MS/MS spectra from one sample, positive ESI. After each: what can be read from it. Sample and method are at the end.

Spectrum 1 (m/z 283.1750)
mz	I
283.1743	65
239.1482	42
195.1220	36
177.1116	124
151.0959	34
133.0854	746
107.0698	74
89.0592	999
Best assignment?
Neutral formula C12H26O7 ([M+H]+); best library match Hexaethylene glycol, SMILES OCCOCCOCCOCCOCCOCCO. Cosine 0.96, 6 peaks. Retention 2.6 min.
Peak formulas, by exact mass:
  283.1743 C12H27O7+ (precursor)
  239.1482 C10H23O6+ loss of C2H4O
  195.1220 C8H19O5+ loss of C4H8O2
  177.1116 C8H17O4+
  151.0959 C6H15O4+
  89.0592 C4H9O2+

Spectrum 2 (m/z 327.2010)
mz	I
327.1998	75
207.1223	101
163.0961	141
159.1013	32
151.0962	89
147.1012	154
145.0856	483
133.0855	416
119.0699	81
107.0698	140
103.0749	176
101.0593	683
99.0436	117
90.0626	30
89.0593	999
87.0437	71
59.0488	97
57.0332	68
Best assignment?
C14H31O8+; most likely C14H30O8 as [M+H]+. No structure assigned. Retention 2.9 min.
Possible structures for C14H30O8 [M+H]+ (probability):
  heptaethylene glycol, OCCOCCOCCOCCOCCOCCOCCO (0.30)
  COCCOCCOCC(O)COCCOCCOCCO (in silico) (0.03)
  not listed (0.67)
Peak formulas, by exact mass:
  327.1998 C14H31O8+ (precursor)
  207.1223 C9H19O5+
  163.0961 C7H15O4+
  151.0962 C6H15O4+
  147.1012 C7H15O3+
  145.0856 C7H13O3+
  119.0699 C5H11O3+
  107.0698 C4H11O3+
  103.0749 C5H11O2+
  101.0593 C5H9O2+
  99.0436 C5H7O2+
  89.0593 C4H9O2+
  87.0437 C4H7O2+
  59.0488 C3H7O+
  57.0332 C3H5O+

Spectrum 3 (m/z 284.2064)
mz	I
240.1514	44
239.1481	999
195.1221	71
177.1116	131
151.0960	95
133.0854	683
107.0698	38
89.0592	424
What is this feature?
C12H30NO6+; most likely C12H26O6 as [M+NH4]+. No structure assigned. Retention 2.2 min.
Possible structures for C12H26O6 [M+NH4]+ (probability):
  3,6,9,12,15-Pentaoxaheptadecan-1-ol, CCOCCOCCOCCOCCOCCO (0.52)
  not listed (0.48)
Peak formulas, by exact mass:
  239.1481 C10H23O6+ loss of C2H7N
  195.1221 C8H19O5+ loss of C4H11NO
  151.0960 C6H15O4+
  89.0592 C4H9O2+

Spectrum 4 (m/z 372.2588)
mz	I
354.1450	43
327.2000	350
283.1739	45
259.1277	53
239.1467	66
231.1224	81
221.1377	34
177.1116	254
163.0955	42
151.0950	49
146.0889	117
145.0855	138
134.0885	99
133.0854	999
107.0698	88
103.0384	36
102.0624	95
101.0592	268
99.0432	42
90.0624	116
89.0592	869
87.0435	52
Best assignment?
C16H38NO8+; most likely C16H34O8 as [M+NH4]+. No structure assigned. Retention 3.1 min.
Possible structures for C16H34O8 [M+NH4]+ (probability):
  CCOCCOCCOCCOCCOCCOCCOCCO (0.30)
  not listed (0.70)
Peak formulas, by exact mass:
  327.2000 C14H31O8+ loss of C2H7N
  283.1739 C12H27O7+ loss of C4H11NO
  177.1116 C8H17O4+
  163.0955 C7H15O4+
  151.0950 C6H15O4+
  145.0855 C7H13O3+
  107.0698 C4H11O3+
  101.0592 C5H9O2+
  99.0432 C5H7O2+
  89.0592 C4H9O2+
  87.0435 C4H7O2+

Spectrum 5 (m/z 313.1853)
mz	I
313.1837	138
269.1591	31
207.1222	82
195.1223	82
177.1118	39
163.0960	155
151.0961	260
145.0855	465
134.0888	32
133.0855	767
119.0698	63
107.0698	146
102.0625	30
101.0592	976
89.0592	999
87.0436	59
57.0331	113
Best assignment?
C13H29O8+; most likely C13H28O8 as [M+H]+. No structure assigned. Retention 2.3 min.
Possible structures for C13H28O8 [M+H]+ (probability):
  OCCOCCOCCOCC(O)COCCOCCO (in silico) (0.13)
  OCCOCCOCCOCC(CO)OCCOCCO (0.08)
  OCCOCCOCC(COCCO)OCCOCCO (0.04)
  pentaerythritol ethoxylate (3/4 EO/OH), OCCOCC(COCCO)(COCCO)COCCO (0.03)
  not listed (0.72)
Peak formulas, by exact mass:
  313.1837 C13H29O8+ (precursor)
  207.1222 C9H19O5+
  195.1223 C8H19O5+
  163.0960 C7H15O4+
  151.0961 C6H15O4+
  145.0855 C7H13O3+
  119.0698 C5H11O3+
  107.0698 C4H11O3+
  101.0592 C5H9O2+
  89.0592 C4H9O2+
  87.0436 C4H7O2+
  57.0331 C3H5O+

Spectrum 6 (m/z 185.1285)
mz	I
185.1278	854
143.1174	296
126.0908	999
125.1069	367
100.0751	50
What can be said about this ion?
Composition C9H17N2O2+; not identified further. Retention 1.9 min.
Peak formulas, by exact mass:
  185.1278 C9H17N2O2+ (precursor)
  143.1174 C7H15N2O+ loss of C2H2O
  126.0908 C7H12NO+ loss of C2H5NO
  125.1069 C7H13N2+ loss of C2H4O2
  100.0751 C5H10NO+ loss of C4H7NO

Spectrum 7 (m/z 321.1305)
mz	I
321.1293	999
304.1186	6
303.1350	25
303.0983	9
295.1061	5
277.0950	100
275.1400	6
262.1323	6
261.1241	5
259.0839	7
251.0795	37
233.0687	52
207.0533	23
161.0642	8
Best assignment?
Not annotated. Retention 2.6 min.

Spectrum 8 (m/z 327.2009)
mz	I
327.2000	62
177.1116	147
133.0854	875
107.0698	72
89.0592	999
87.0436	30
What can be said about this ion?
Composition C14H31O8+; not identified further. Retention 3.1 min.
Peak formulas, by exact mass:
  327.2000 C14H31O8+ (precursor)
  177.1116 C8H17O4+
  107.0698 C4H11O3+
  89.0592 C4H9O2+

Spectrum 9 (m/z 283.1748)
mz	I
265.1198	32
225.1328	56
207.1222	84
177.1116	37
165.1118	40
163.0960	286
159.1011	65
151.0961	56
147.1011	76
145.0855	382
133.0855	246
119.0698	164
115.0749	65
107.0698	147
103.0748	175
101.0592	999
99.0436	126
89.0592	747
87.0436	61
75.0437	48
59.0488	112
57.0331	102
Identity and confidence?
Composition C12H27O7+; not identified further. Retention 2.5 min.
Peak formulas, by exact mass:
  225.1328 C9H21O6+ loss of C3H6O
  207.1222 C9H19O5+ loss of C3H8O2
  165.1118 C7H17O4+
  163.0960 C7H15O4+
  151.0961 C6H15O4+
  147.1011 C7H15O3+
  145.0855 C7H13O3+
  119.0698 C5H11O3+
  115.0749 C6H11O2+
  107.0698 C4H11O3+
  103.0748 C5H11O2+
  101.0592 C5H9O2+
  99.0436 C5H7O2+
  89.0592 C4H9O2+
  87.0436 C4H7O2+
  75.0437 C3H7O2+
  59.0488 C3H7O+
  57.0331 C3H5O+

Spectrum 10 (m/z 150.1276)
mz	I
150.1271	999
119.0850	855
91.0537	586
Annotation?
Composition C10H16N+; not identified further. Retention 2.8 min.
Peak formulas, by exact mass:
  150.1271 C10H16N+ (precursor)
  119.0850 C9H11+ loss of CH5N
  91.0537 C7H7+ loss of C3H9N

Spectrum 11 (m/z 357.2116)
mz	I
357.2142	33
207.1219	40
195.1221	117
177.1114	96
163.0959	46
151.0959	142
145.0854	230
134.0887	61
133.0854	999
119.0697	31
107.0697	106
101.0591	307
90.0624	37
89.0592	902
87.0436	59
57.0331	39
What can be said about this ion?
Composition C15H33O9+; not identified further. Retention 2.7 min.
Peak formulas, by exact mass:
  357.2142 C15H33O9+ (precursor)
  195.1221 C8H19O5+
  177.1114 C8H17O4+
  163.0959 C7H15O4+
  151.0959 C6H15O4+
  145.0854 C7H13O3+
  107.0697 C4H11O3+
  101.0591 C5H9O2+
  89.0592 C4H9O2+
  87.0436 C4H7O2+

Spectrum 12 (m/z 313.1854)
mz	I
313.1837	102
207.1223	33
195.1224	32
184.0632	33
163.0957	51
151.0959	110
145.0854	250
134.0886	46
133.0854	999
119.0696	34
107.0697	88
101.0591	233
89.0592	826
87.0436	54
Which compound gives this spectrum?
C13H29O8+; most likely C13H28O8 as [M+H]+. No structure assigned. Class: Glycerolipids. Retention 2.5 min.
Peak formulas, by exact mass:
  313.1837 C13H29O8+ (precursor)
  163.0957 C7H15O4+
  151.0959 C6H15O4+
  145.0854 C7H13O3+
  107.0697 C4H11O3+
  101.0591 C5H9O2+
  89.0592 C4H9O2+
  87.0436 C4H7O2+

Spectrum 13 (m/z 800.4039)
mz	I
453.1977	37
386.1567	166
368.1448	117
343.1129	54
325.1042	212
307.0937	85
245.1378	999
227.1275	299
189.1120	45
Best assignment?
Unknown. Retention 3.5 min.

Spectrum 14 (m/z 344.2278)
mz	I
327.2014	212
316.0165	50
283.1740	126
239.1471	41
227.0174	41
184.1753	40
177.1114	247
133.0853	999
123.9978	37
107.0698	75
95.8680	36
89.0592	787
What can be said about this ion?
C14H30O8, seen as [M+NH4]+; assigned to heptaethylene glycol, OCCOCCOCCOCCOCCOCCOCCO. Class: Organooxygen compounds. Retention 2.9 min.
Possible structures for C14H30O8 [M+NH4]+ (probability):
  heptaethylene glycol, OCCOCCOCCOCCOCCOCCOCCO (0.95)
  not listed (0.05)
Peak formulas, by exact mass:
  283.1740 C12H27O7+ loss of C2H7NO
  239.1471 C10H23O6+
  177.1114 C8H17O4+
  107.0698 C4H11O3+
  89.0592 C4H9O2+

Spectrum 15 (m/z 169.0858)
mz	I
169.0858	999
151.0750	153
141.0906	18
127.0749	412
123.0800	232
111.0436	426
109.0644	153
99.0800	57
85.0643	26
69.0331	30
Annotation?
C9H13O3+; most likely C9H12O3 as [M+H]+. No structure assigned. Retention 3.2 min.
Possible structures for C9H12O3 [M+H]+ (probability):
  2-methyl-2-(2-oxopropyl)cyclopentane-1,3-dione, CC(=O)CC1(C)C(=O)CCC1=O (0.04)
  2-(3-oxobutyl)cyclopentane-1,3-dione, CC(=O)CCC1C(=O)CCC1=O (0.04)
  2-acetyl-5-methylcyclohexane-1,3-dione, CC(=O)C1C(=O)CC(C)CC1=O (0.03)
  not listed (0.89)
Peak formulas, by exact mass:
  169.0858 C9H13O3+ (precursor)
  151.0750 C9H11O2+ loss of H2O
  141.0906 C8H13O2+ loss of CO
  127.0749 C7H11O2+ loss of C2H2O
  123.0800 C8H11O+ loss of CH2O2
  111.0436 C6H7O2+ loss of C3H6O
  109.0644 C7H9O+ loss of C2H4O2
  99.0800 C6H11O+ loss of C3H2O2
  85.0643 C5H9O+ loss of C4H4O2
  69.0331 C4H5O+

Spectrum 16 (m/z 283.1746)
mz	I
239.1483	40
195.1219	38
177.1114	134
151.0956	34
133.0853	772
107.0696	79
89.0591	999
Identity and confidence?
Neutral formula C12H26O7 ([M+H]+); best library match Hexaethylene glycol, SMILES OCCOCCOCCOCCOCCOCCO. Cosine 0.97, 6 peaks. Retention 3.0 min.
Peak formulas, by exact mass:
  239.1483 C10H23O6+ loss of C2H4O
  195.1219 C8H19O5+ loss of C4H8O2
  177.1114 C8H17O4+
  151.0956 C6H15O4+
  89.0591 C4H9O2+

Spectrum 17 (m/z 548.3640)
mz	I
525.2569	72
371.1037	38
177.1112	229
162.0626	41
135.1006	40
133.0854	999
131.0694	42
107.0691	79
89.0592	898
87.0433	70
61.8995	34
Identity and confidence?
C24H54NO12+; most likely C24H50O12 as [M+NH4]+. No structure assigned. Class: Organooxygen compounds. Retention 3.8 min.
Possible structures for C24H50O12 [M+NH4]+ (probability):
  CCOCCOCCOCCOCCOCCOCCOCCOCCOCCOCCOCCO (in silico) (0.13)
  not listed (0.87)
Peak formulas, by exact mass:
  177.1112 C8H17O4+
  135.1006 C6H15O3+
  131.0694 C6H11O3+
  107.0691 C4H11O3+
  89.0592 C4H9O2+
  87.0433 C4H7O2+

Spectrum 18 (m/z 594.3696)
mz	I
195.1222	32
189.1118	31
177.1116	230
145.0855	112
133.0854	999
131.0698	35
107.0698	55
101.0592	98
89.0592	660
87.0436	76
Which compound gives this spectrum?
C25H56NO14+; most likely C25H52O14 as [M+NH4]+. No structure assigned. Retention 3.8 min.
Possible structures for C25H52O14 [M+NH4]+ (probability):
  OCCOCCOCCOCCOCCOCCOCC(O)COCCOCCOCCOCCOCCO (in silico) (0.07)
  OCCOCCOCCOCCOCCOCCOCCOCCOCCOCCOCCOCC(O)CO (in silico) (0.05)
  COC(O)COCCOCCOCCOCCOCCOCCOCCOCCOCCOCCOCCO (0.04)
  OCCOCCOCCOCCOCCOCCOCCOCC(O)COCCOCCOCCOCCO (in silico) (0.03)
  not listed (0.81)
Peak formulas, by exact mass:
  177.1116 C8H17O4+
  145.0855 C7H13O3+
  107.0698 C4H11O3+
  101.0592 C5H9O2+
  89.0592 C4H9O2+
  87.0436 C4H7O2+

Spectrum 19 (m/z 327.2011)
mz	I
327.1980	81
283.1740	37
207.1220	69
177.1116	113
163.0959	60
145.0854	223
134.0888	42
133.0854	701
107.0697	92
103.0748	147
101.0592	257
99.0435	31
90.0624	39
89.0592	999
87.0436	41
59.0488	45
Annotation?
C14H31O8+; most likely C14H30O8 as [M+H]+. No structure assigned. Retention 2.9 min.
Possible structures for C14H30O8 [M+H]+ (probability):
  heptaethylene glycol, OCCOCCOCCOCCOCCOCCOCCO (0.30)
  COCCOCCOCC(O)COCCOCCOCCO (in silico) (0.03)
  not listed (0.67)
Peak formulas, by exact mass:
  327.1980 C14H31O8+ (precursor)
  207.1220 C9H19O5+
  177.1116 C8H17O4+
  163.0959 C7H15O4+
  145.0854 C7H13O3+
  107.0697 C4H11O3+
  103.0748 C5H11O2+
  101.0592 C5H9O2+
  89.0592 C4H9O2+
  87.0436 C4H7O2+
  59.0488 C3H7O+

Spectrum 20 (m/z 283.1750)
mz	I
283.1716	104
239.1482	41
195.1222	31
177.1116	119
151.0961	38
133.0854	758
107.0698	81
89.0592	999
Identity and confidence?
Level 2: Hexaethylene glycol | C12H26O7 | [M+H]+ | C(COCCOCCOCCO)OCCOCCO. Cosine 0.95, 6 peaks. Retention 2.7 min.
Peak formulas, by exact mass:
  283.1716 C12H27O7+ (precursor)
  239.1482 C10H23O6+ loss of C2H4O
  195.1222 C8H19O5+ loss of C4H8O2
  177.1116 C8H17O4+
  151.0961 C6H15O4+
  89.0592 C4H9O2+

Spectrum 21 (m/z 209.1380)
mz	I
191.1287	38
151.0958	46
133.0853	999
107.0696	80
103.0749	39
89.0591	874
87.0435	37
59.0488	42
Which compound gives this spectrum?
C9H21O5+; most likely C9H20O5 as [M+H]+. No structure assigned. Retention 2.3 min.
Possible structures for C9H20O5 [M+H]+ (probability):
  2-[2-[2-(2-hydroxyethoxy)ethoxy]ethoxy]propan-1-ol, CC(CO)OCCOCCOCCO (in silico) (0.16)
  COCCOCCOCCOCCO (0.06)
  not listed (0.78)
Peak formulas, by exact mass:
  151.0958 C6H15O4+ loss of C3H6O
  107.0696 C4H11O3+
  89.0591 C4H9O2+
  59.0488 C3H7O+

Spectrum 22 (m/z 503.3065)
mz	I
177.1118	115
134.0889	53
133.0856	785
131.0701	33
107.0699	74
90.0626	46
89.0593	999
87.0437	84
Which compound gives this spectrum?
undecaethylene glycol, C22H46O12, [M+H]+, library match (level 2). SMILES OCCOCCOCCOCCOCCOCCOCCOCCOCCOCCOCCO. Retention 3.9 min.
Peak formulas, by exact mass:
  177.1118 C8H17O4+
  131.0701 C6H11O3+
  107.0699 C4H11O3+
  89.0593 C4H9O2+
  87.0437 C4H7O2+

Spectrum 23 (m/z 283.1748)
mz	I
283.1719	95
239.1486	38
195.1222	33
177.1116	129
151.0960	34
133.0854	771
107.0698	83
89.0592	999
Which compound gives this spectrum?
Putatively Hexaethylene glycol (C12H26O7, [M+H]+): O(CCOCCO)CCOCCOCCOCCO. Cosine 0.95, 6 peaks. Retention 2.9 min.
Peak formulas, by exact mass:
  283.1719 C12H27O7+ (precursor)
  239.1486 C10H23O6+ loss of C2H4O
  195.1222 C8H19O5+ loss of C4H8O2
  177.1116 C8H17O4+
  151.0960 C6H15O4+
  89.0592 C4H9O2+

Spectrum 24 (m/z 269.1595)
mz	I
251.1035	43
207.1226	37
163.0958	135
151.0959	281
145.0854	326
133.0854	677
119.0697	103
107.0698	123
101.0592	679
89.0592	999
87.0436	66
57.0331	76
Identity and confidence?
C11H25O7+; most likely C11H24O7 as [M+H]+. No structure assigned. Class: Glycerolipids. Retention 2.1 min.
Possible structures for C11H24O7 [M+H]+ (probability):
  1,3-bis[2-(2-hydroxyethoxy)ethoxy]propan-2-ol, OCCOCCOCC(O)COCCOCCO (0.15)
  OCCOCCOCCOCC(O)COCCO (in silico) (0.08)
  OCCOCCOCCOCCOCC(O)CO (0.08)
  2-[2-[1,3-bis(2-hydroxyethoxy)propan-2-yloxy]ethoxy]ethanol, OCCOCCOC(COCCO)COCCO (0.04)
  not listed (0.65)
Peak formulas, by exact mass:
  163.0958 C7H15O4+
  151.0959 C6H15O4+
  145.0854 C7H13O3+
  119.0697 C5H11O3+
  107.0698 C4H11O3+
  101.0592 C5H9O2+
  89.0592 C4H9O2+
  87.0436 C4H7O2+
  57.0331 C3H5O+

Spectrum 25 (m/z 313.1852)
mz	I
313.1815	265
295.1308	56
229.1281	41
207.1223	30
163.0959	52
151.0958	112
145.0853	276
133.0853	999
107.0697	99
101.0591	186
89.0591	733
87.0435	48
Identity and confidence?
C13H29O8+; most likely C13H28O8 as [M+H]+. No structure assigned. Class: Glycerolipids. Retention 2.5 min.
Peak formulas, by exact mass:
  313.1815 C13H29O8+ (precursor)
  163.0959 C7H15O4+
  151.0958 C6H15O4+
  145.0853 C7H13O3+
  107.0697 C4H11O3+
  101.0591 C5H9O2+
  89.0591 C4H9O2+
  87.0435 C4H7O2+

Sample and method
Source given for the study: environmental samples
Mass spectrometer: LTQ Orbitrap Elite
Material: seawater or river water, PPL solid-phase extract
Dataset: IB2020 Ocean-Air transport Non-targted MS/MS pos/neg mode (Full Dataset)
